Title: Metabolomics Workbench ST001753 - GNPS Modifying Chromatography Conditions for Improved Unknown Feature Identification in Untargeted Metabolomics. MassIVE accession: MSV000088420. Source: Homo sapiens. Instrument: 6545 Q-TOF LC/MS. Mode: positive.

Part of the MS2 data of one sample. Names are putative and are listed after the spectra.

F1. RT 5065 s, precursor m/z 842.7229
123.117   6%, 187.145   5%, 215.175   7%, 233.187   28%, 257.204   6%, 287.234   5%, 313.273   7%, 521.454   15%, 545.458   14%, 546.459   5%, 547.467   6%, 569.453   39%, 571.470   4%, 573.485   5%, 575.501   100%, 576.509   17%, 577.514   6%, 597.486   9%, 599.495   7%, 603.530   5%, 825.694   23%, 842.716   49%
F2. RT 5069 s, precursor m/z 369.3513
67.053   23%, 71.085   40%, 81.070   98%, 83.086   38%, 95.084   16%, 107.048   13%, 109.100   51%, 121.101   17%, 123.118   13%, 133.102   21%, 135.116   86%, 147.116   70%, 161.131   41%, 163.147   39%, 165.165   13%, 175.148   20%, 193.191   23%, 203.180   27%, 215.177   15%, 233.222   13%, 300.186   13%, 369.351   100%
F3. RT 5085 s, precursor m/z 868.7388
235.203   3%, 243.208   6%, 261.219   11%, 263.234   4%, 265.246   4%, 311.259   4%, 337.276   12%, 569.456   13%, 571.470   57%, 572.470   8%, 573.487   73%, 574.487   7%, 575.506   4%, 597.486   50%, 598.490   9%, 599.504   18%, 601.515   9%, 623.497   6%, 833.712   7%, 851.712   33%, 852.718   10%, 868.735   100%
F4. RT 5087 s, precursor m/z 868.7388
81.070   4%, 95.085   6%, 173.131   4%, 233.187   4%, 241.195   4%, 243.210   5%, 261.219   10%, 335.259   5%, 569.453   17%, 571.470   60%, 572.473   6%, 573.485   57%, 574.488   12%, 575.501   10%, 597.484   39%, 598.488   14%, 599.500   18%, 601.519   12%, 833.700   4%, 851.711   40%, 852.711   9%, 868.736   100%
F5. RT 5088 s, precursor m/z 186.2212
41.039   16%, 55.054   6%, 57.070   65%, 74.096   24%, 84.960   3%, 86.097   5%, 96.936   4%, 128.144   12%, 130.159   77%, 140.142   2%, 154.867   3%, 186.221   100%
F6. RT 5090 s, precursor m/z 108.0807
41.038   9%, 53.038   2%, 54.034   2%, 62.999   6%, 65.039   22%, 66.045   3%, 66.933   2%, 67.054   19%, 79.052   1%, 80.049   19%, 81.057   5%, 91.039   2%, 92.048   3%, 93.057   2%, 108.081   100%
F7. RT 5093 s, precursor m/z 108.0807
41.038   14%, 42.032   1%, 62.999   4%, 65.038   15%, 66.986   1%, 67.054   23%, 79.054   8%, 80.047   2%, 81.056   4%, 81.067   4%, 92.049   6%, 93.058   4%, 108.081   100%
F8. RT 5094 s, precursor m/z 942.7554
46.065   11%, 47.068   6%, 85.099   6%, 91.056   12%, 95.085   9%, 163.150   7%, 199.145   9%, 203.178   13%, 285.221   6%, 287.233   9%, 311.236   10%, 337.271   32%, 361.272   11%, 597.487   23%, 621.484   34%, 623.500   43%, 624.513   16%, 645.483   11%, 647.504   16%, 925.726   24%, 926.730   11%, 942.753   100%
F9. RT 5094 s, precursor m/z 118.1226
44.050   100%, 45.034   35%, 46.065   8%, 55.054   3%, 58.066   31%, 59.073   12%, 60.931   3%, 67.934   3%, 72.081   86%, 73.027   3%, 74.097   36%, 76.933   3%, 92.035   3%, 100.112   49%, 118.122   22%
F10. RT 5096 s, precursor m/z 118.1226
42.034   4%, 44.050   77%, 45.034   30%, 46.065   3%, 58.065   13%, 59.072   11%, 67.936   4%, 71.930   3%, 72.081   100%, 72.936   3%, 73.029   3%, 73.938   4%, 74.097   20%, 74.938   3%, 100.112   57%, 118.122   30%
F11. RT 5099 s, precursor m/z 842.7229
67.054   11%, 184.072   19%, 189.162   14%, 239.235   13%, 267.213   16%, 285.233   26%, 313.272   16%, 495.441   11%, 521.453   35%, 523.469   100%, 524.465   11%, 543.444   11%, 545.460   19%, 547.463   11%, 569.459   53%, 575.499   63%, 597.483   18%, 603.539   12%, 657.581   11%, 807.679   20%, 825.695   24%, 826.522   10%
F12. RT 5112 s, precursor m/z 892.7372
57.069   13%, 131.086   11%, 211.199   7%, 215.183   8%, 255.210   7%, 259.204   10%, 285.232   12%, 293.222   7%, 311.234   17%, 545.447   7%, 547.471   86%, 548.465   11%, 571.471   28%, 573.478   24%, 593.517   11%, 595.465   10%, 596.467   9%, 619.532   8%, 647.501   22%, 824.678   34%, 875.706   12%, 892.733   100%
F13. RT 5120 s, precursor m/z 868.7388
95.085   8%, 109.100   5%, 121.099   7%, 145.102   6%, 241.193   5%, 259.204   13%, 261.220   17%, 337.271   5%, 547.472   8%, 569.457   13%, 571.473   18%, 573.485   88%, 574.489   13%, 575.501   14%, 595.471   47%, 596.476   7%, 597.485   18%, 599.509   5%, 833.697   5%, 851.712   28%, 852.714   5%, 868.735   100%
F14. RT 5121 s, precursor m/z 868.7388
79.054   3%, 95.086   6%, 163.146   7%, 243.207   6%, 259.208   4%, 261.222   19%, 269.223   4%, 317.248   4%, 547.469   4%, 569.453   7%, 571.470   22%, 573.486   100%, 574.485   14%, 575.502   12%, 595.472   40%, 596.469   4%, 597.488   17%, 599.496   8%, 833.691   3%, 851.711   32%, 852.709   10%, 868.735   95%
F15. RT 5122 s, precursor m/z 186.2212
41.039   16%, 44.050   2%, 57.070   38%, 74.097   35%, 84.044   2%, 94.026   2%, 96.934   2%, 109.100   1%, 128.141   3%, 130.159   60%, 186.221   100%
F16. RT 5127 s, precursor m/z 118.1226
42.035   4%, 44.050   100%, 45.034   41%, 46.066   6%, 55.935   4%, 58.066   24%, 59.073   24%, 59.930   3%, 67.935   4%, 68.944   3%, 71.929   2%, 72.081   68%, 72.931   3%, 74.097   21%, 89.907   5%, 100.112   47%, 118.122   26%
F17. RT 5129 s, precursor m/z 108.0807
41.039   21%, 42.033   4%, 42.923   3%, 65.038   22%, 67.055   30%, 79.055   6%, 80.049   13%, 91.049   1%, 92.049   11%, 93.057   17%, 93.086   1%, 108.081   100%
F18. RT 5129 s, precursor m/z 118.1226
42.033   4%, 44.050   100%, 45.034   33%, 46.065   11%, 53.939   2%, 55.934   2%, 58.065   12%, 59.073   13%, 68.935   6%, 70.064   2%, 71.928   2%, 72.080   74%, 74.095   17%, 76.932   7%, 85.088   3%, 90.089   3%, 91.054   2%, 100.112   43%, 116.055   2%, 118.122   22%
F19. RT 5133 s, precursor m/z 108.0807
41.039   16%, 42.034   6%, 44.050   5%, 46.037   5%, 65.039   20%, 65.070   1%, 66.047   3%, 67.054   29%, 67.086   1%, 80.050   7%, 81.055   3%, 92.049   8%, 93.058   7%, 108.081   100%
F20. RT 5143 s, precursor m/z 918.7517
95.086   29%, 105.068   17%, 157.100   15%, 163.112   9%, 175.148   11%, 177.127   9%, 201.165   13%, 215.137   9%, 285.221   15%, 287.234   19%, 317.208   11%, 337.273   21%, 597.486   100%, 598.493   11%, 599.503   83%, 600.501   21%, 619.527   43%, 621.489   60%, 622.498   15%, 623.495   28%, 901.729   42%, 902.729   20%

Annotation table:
F1 (842.7229): [M+NH4]+ of TG 50:5, C53H92O6 (rule-based lipid annotation).
Fragment ions: 842.716 precursor; 825.694 C53H93O6+; 597.486 C39H65O4+; 576.509 C37H68O4+•; 575.501 C37H67O4+; 573.485 C37H65O4+; 571.470 C37H63O4+; 569.453 C37H61O4+; 521.454 C33H61O4+; 313.273 C19H37O3+; 123.117 C9H15+
F2 (369.3513): The ion is C27H45+. Likely class: Steroids and steroid derivatives.
Fragment ions: 369.351 precursor; 175.148 C13H19+; 163.147 C12H19+; 147.116 C11H15+; 135.116 C10H15+; 133.102 C10H13+; 121.101 C9H13+; 109.100 C8H13+; 83.086 C6H11+; 81.070 C6H9+; 71.085 C5H11+
F3 (868.7388): triacylglycerol; TG 52:6; C55H94O6; [M+NH4]+. Sum composition; the individual chains are not resolved.
Fragment ions: 868.735 precursor; 851.712 C55H95O6+; 601.515 C39H69O4+; 599.504 C39H67O4+; 597.486 C39H65O4+; 573.487 C37H65O4+; 571.470 C37H63O4+; 569.456 C37H61O4+; 337.276 C24H35N+•; 311.259 C19H35O3+
F4 (868.7388): [M+NH4]+ of TG 52:6, C55H94O6 (rule-based lipid annotation).
Fragment ions: 868.736 precursor; 851.711 C55H95O6+; 833.700 C55H93O5+; 601.519 C39H69O4+; 599.500 C39H67O4+; 597.484 C39H65O4+; 575.501 C37H67O4+; 573.485 C37H65O4+; 571.470 C37H63O4+; 569.453 C37H61O4+; 335.259 C21H35O3+; 243.210 C18H27+; 241.195 C18H25+; 95.085 C7H11+; 81.070 C6H9+
F5 (186.2212): The ion is C12H28N+. Likely class: Organonitrogen compounds.
Fragment ions: 186.221 precursor; 130.159 C8H20N+; 128.144 C8H18N+; 74.096 C4H12N+; 57.070 C4H9+; 55.054 C4H7+; 41.039 C3H5+
F6 (108.0807): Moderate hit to 2,6-Dimethylpyridine, Cc1cccc(C)n1; C7H9N as [M+H]+. The formula is firmer than the structure. Belongs to Organoheterocyclic compounds / Pyridines and derivatives.
Fragment ions: 108.081 precursor; 80.049 C5H6N+; 67.054 C5H7+; 65.039 C5H5+; 41.038 C3H5+
F7 (108.0807): [M+H]+ of 2,6-Dimethylpyridine (C7H9N); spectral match. c1ccc(C)nc1C. Belongs to Organoheterocyclic compounds > Pyridines and derivatives.
Fragment ions: 108.081 precursor; 93.058 C6H7N+•; 92.049 C6H6N+; 79.054 C6H7+; 67.054 C5H7+; 65.038 C5H5+; 41.038 C3H5+
F8 (942.7554): The ion is C61H100NO6+. Likely class: Glycerolipids.
Fragment ions: 942.753 precursor; 925.726 C61H97O6+; 647.504 C43H67O4+; 624.513 C44H66NO+; 623.500 C41H67O4+; 621.484 C41H65O4+; 597.487 C39H65O4+; 361.272 C23H37O3+; 337.271 C21H37O3+; 311.236 C22H31O+; 285.221 C20H29O+; 95.085 C7H11+
F9 (118.1226): Neutral formula C6H15NO ([M+H]+); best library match N,N-Diethylethanolamine, SMILES CCN(CC)CCO. (Organonitrogen compounds).
Fragment ions: 118.122 precursor; 100.112 C6H14N+; 74.097 C4H12N+; 72.081 C4H10N+; 58.066 C3H8N+; 46.065 C2H8N+; 45.034 C2H5O+; 44.050 C2H6N+
F10 (118.1226): N,N-Diethylethanolamine, C6H15NO, [M+H]+, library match (level 2). SMILES CCN(CC)CCO. (Organonitrogen compounds).
Fragment ions: 118.122 precursor; 100.112 C6H14N+; 74.097 C4H12N+; 72.081 C4H10N+; 58.065 C3H8N+; 46.065 C2H8N+; 45.034 C2H5O+; 44.050 C2H6N+
F11 (842.7229): triacylglycerol; TG 50:5; C53H92O6; [M+NH4]+.
Fragment ions: 825.695 C53H93O6+; 657.581 C43H77O4+; 524.465 C32H62NO4+; 523.469 C33H63O4+; 521.453 C33H61O4+; 495.441 C31H59O4+; 313.272 C19H37O3+; 239.235 C16H31O+; 67.054 C5H7+
F12 (892.7372): The ion is C57H98NO6+. Likely class: Glycerolipids.
Fragment ions: 892.733 precursor; 824.678 C52H90NO6+; 647.501 C43H67O4+; 596.467 C38H62NO4+; 593.517 C40H67NO2+•; 571.471 C37H63O4+; 548.465 C34H62NO4+; 547.471 C35H63O4+; 259.204 C18H27O+; 255.210 C19H27+; 57.069 C4H9+
F13 (868.7388): Lipid: TG 52:6 (C55H94O6, [M+NH4]+).
Fragment ions: 868.735 precursor; 851.712 C55H95O6+; 833.697 C55H93O5+; 597.485 C39H65O4+; 595.471 C39H63O4+; 575.501 C37H67O4+; 573.485 C37H65O4+; 571.473 C37H63O4+; 569.457 C37H61O4+; 547.472 C35H63O4+; 261.220 C18H29O+; 259.204 C18H27O+; 95.085 C7H11+
F14 (868.7388): Level 3: TG 52:6 | C55H94O6 | [M+NH4]+.
Fragment ions: 868.735 precursor; 852.709 C54H94NO6+; 851.711 C55H95O6+; 597.488 C39H65O4+; 596.469 C38H62NO4+; 595.472 C39H63O4+; 575.502 C37H67O4+; 573.486 C37H65O4+; 571.470 C37H63O4+; 569.453 C37H61O4+; 547.469 C35H63O4+; 261.222 C18H29O+; 95.086 C7H11+
F15 (186.2212): The ion is C12H28N+. Likely class: Organonitrogen compounds.
Fragment ions: 186.221 precursor; 130.159 C8H20N+; 74.097 C4H12N+; 57.070 C4H9+; 44.050 C2H6N+; 41.039 C3H5+
F16 (118.1226): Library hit: N,N-Diethylethanolamine; C6H15NO; [M+H]+; N(CC)(CC)CCO. Class: Organonitrogen compounds.
Fragment ions: 118.122 precursor; 100.112 C6H14N+; 72.081 C4H10N+; 58.066 C3H8N+; 46.066 C2H8N+; 45.034 C2H5O+; 44.050 C2H6N+
F17 (108.0807): Level 2: 2,6-Dimethylpyridine | C7H9N | [M+H]+ | Cc1cccc(C)n1. Class: Organoheterocyclic compounds / Pyridines and derivatives.
Fragment ions: 108.081 precursor; 93.057 C6H7N+•; 92.049 C6H6N+; 80.049 C5H6N+; 67.055 C5H7+; 65.038 C5H5+; 42.033 C2H4N+; 41.039 C3H5+
F18 (118.1226): Level 2: N,N-Diethylethanolamine | C6H15NO | [M+H]+ | CCN(CC)CCO. Compound class: Organic nitrogen compounds / Organonitrogen compounds.
Fragment ions: 118.122 precursor; 100.112 C6H14N+; 74.095 C4H12N+; 72.080 C4H10N+; 58.065 C3H8N+; 46.065 C2H8N+; 45.034 C2H5O+; 44.050 C2H6N+
F19 (108.0807): Putatively 2,6-Dimethylpyridine (C7H9N, [M+H]+): Cc1cccc(C)n1. Compound class: Organoheterocyclic compounds > Pyridines and derivatives.
Fragment ions: 108.081 precursor; 92.049 C6H6N+; 80.050 C5H6N+; 67.054 C5H7+; 65.039 C5H5+; 42.034 C2H4N+; 41.039 C3H5+
F20 (918.7517): Lipid: TG 56:9 (C59H96O6, [M+NH4]+). Sum composition; the individual chains are not resolved.
Fragment ions: 901.729 C59H97O6+; 621.489 C41H65O4+; 619.527 C39H71O5+; 599.503 C39H67O4+; 598.493 C39H66O4+•; 597.486 C39H65O4+; 337.273 C21H37O3+; 285.221 C20H29O+; 177.127 C12H17O+; 175.148 C13H19+; 163.112 C11H15O+; 95.086 C7H11+
